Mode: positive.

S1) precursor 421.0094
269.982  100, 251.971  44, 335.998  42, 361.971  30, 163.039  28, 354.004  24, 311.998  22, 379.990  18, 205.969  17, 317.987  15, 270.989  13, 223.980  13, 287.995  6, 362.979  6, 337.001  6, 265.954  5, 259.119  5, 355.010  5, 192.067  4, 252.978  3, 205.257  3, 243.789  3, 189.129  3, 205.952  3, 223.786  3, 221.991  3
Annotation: No annotation. It comes off at 1.6 min.

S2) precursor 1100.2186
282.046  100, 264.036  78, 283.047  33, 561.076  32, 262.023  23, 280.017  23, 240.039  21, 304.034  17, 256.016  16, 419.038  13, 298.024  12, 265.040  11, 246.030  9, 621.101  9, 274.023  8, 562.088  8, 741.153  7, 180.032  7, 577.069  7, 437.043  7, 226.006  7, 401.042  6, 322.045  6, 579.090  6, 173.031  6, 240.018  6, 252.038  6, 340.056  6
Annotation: No confident match or formula. It comes off at 0.9 min.

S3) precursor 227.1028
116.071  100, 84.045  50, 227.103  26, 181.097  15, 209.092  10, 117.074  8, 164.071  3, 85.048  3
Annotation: Level 2: PyroGlu-Pro | C10H14N2O4 | [M+H]+ | O=C1CCC(C(=O)N2CCCC2C(=O)O)N1. It comes off at 0.6 min.
Peaks: m/z 84.045 C4H6NO+ (piece *C1CCC(=O)N1); m/z 116.071 C5H10NO2+ (loss of C5H5NO2); m/z 164.071 C9H10NO2+ (loss of CH5NO2); m/z 181.097 C9H13N2O2+ (loss of CH2O2); m/z 209.092 C10H13N2O3+ (loss of H2O); m/z 227.103 C10H15N2O4+ precursor

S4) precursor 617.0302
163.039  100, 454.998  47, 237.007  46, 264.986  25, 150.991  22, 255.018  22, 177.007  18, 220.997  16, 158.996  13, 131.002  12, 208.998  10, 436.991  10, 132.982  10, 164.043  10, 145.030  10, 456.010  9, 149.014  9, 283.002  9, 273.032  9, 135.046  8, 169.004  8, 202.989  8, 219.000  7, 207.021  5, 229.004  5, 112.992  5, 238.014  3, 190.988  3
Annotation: Unassigned. It comes off at 1.6 min.

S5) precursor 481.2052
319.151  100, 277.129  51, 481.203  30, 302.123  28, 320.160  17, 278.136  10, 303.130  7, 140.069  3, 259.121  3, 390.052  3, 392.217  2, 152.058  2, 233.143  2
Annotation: No confident match or formula. It comes off at 1.1 min.

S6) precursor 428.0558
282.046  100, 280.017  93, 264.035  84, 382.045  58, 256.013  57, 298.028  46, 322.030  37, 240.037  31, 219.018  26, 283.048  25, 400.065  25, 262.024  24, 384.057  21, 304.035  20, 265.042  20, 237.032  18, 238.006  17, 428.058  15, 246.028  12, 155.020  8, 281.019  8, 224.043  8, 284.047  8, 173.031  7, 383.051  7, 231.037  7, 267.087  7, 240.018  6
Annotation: No confident match or formula. It comes off at 0.8 min.

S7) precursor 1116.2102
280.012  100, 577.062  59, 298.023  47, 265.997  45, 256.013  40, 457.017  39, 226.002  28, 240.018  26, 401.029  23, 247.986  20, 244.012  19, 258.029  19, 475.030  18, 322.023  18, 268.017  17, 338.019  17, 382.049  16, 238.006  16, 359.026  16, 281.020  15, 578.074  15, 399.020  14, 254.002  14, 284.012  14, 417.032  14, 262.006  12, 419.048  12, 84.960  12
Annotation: No confident match or formula. It comes off at 0.8 min.

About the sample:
Species: Zea mays
MS platform: Q-Exactive
Preparation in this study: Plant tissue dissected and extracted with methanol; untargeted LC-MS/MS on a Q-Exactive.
Extract: methanol
Material: corn plant tissue
Treatment: untreated control
Dataset: Corn-Bacillus Interaction V
